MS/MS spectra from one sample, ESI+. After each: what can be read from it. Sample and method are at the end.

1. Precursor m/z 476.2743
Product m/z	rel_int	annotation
476.2738	50	C21H44NNaO7P+ (precursor)
458.3991	4
434.2353	4
433.2315	100	C19H39NaO7P+ (C2H5N lost)
415.2212	24	C19H37NaO6P+ (C2H7NO lost)
353.2664	5	C19H38NaO4+
313.2729	44	C19H37O3+
228.9783	2
195.0026	16	C3H9NaO6P+
190.9622	9
176.9926	5	C3H7NaO5P+
172.9521	12
154.9411	3
145.9974	4	C2H6NNaO3P+
120.9659	21
95.0855	8	C7H11+
85.1012	7	C6H13+
83.0855	4	C6H11+
81.0699	5	C6H9+
71.0854	15	C5H11+
67.0544	6	C5H7+
57.0701	20	C4H9+
57.0337	4	C3H5O+
55.0545	2
Assignment: LPE 16:0, C21H44NO7P, [M+Na]+ (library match). The spectrum gives chain length, not branching or attachment site. Energy setting: 27.5.

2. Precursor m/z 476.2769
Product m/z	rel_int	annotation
336.2604	3
335.2572	100	C21H35O3+
145.1010	2
135.1167	4	C10H15+
133.1008	3
131.0853	3
123.1165	3
121.1009	8	C9H13+
119.0852	5	C9H11+
117.0696	2
109.1011	10	C8H13+
107.0853	13	C8H11+
105.0696	8	C8H9+
95.0853	34	C7H11+
95.0490	4	C6H7O+
93.0696	32	C7H9+
91.0539	13	C7H7+
83.0853	5	C6H11+
83.0489	2
81.0697	43	C6H9+
79.0540	27	C6H7+
69.0699	12	C5H9+
67.0542	51	C5H7+
65.0387	2
57.0700	2
57.0337	15	C3H5O+
55.0545	17	C4H7+
53.0388	2
Assignment: LPE 18:3, C23H42NO7P, [M+H]+; lysophosphatidylethanolamine by its class-specific fragments. The chain is known only by its carbons and double bonds. Energy setting: 27.5.

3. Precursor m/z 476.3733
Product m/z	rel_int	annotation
205.1223	6	C13H17O2+
165.0908	100	C10H13O2+
137.0959	12	C9H13O+
119.0852	3
109.1012	8	C8H13+
93.0696	3
81.0697	4
67.0542	3
Assignment: Composition C29H50NO4+; not identified further. Confidence 0.99. Energy setting: 27.5.

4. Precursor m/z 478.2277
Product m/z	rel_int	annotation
245.1151	3
203.1063	4	C13H15O2+
191.1062	4
167.1064	25	C10H15O2+
150.0758	9	C5H12NO4+
145.0494	4	C6H9O4+
137.0596	5	C8H9O2+
135.0799	6	C9H11O+
133.0494	48	C5H9O4+
131.0851	3
127.0387	5	C6H7O3+
125.0594	12	C7H9O2+
115.0389	53	C5H7O3+
111.0437	4	C6H7O2+
110.0362	4
107.0490	14	C7H7O+
97.0282	60	C5H5O2+
87.0440	58	C4H7O2+
85.0283	65	C4H5O2+
79.0542	2
75.0440	7	C3H7O2+
72.0805	4
70.0649	4
69.0335	100	C4H5O+
60.0445	2
59.0492	5	C3H7O+
57.0337	34	C3H5O+
53.0024	4
Assignment: Likely formula C21H32O11 ([M+NH4]+, ion C21H36NO11+). Confidence 0.93. Energy setting: 27.5.
Candidates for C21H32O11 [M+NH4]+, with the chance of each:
CC1(C)C2CC=C(C(=O)OC3OC(COC4OCC(O)C(O)C4O)C(O)C(O)C3O)C1C2, p=0.21
C=C(C)C1CC=C(C(=O)OC2OC(COC3OCC(O)C(O)C3O)C(O)C(O)C2O)CC1, p=0.09
other, p=0.70

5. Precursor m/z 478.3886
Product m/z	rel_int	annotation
290.0244	4
236.9645	4
217.1948	16	C16H25+
203.1792	8	C15H23+
202.8067	5
163.1476	5	C12H19+
161.1324	9	C12H17+
159.1168	9	C12H15+
149.1324	24	C11H17+
147.1164	10	C11H15+
145.1011	6	C11H13+
137.1326	7	C10H17+
135.1166	19	C10H15+
133.1009	7	C10H13+
131.0851	6	C10H11+
123.1167	9	C9H15+
121.1011	45	C9H13+
119.0855	33	C9H11+
109.1013	32	C8H13+
108.1307	4
107.0854	52	C8H11+
105.0699	29	C8H9+
103.9175	4
95.0853	92	C7H11+
95.0484	5	C6H7O+
93.0698	52	C7H9+
91.0540	21	C7H7+
83.0855	7	C6H11+
81.0697	100	C6H9+
79.0540	32	C6H7+
69.0700	29	C5H9+
67.0543	37	C5H7+
57.0701	7	C4H9+
55.0545	22	C4H7+
Assignment: Composition C29H52NO4+; not identified further. Confidence 0.99. Energy setting: 27.5.

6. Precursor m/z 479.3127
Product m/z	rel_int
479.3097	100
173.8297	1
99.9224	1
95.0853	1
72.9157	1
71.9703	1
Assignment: Unassigned. Energy setting: 27.5.

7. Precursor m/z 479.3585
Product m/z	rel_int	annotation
479.3582	77	C26H47N4O4+ (precursor)
461.3453	7
309.2166	13	C17H29N2O3+
281.1855	12	C15H25N2O3+
255.1726	6
228.1587	7	C12H22NO3+
210.1485	29	C12H20NO2+
209.1646	3
199.1788	5
182.1537	63	C11H20NO+
175.0749	4
171.1485	4
167.0699	7	C9H11O3+
154.1224	39	C9H16NO+
145.1008	8	C11H13+
145.0645	4
137.0591	20	C8H9O2+
131.0853	3
128.0704	6	C6H10NO2+
126.0910	7	C7H12NO+
112.0754	10	C6H10NO+
111.0437	9	C6H7O2+
107.0488	4
105.0698	13	C8H9+
100.1118	100	C6H14N+
100.0754	14	C5H10NO+
98.0959	4	C6H12N+
86.0962	10	C5H12N+
84.0806	10	C5H10N+
84.0442	46	C4H6NO+
83.0853	29	C6H11+
72.0443	12	C3H6NO+
70.0650	15	C4H8N+
69.0698	7	C5H9+
55.0545	51	C4H7+
55.0181	34	C3H3O+
Assignment: Tentative composition C26H47N4O4+. Confidence 0.83. Energy setting: 27.5.
Candidates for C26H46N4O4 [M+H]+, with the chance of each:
CC1(C2C(=O)OC2CCCCC2OC(=O)C2C2(C)NC(C)(C)C(C)(C)N2)NC(C)(C)C(C)(C)N1, p=0.14
CCNCC(O)(CCCCCC1CCC(C2NC(C)C(O)CC2n2ccnc2)CC1)CC(=O)O, p=0.03
other, p=0.83

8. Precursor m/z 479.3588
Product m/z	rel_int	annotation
479.3591	100	C26H47N4O4+ (precursor)
461.3477	11	C26H45N4O3+ (H2O lost)
422.2990	25	C23H40N3O4+ (C3H7N lost)
394.2692	9	C21H36N3O4+ (C5H11N lost)
337.2114	9	C18H29N2O4+
312.2652	12
284.2312	25
210.1485	59	C12H20NO2+
209.1643	10	C12H21N2O+
196.1328	49	C11H18NO2+
182.1537	73	C11H20NO+
168.1381	97	C10H18NO+
168.1014	32	C9H14NO2+
161.0591	9	C10H9O2+
140.1067	95	C8H14NO+
128.0703	27	C6H10NO2+
120.0806	10	C8H10N+
112.0751	26	C6H10NO+
111.0438	53	C6H7O2+
105.0695	9	C8H9+
100.1120	78	C6H14N+
100.0754	14	C5H10NO+
95.0851	9	C7H11+
93.0696	11	C7H9+
91.0539	9	C7H7+
86.0963	75	C5H12N+
85.0281	26	C4H5O2+
84.0806	33	C5H10N+
84.0441	28	C4H6NO+
83.0852	23	C6H11+
83.0487	24	C5H7O+
81.0697	11	C6H9+
70.0651	57	C4H8N+
69.0698	48	C5H9+
58.0653	40	C3H8N+
55.0546	54	C4H7+
Assignment: Formula C26H46N4O4 ([M+H]+), rings plus double bonds: 6. No structure assigned. Energy setting: 27.5.

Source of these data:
Source given for the study: Manihot esculenta
Instrument: Q Exactive
Data set: Reference metabolome of Manihot esculenta, several tissues, redundant spectra removed
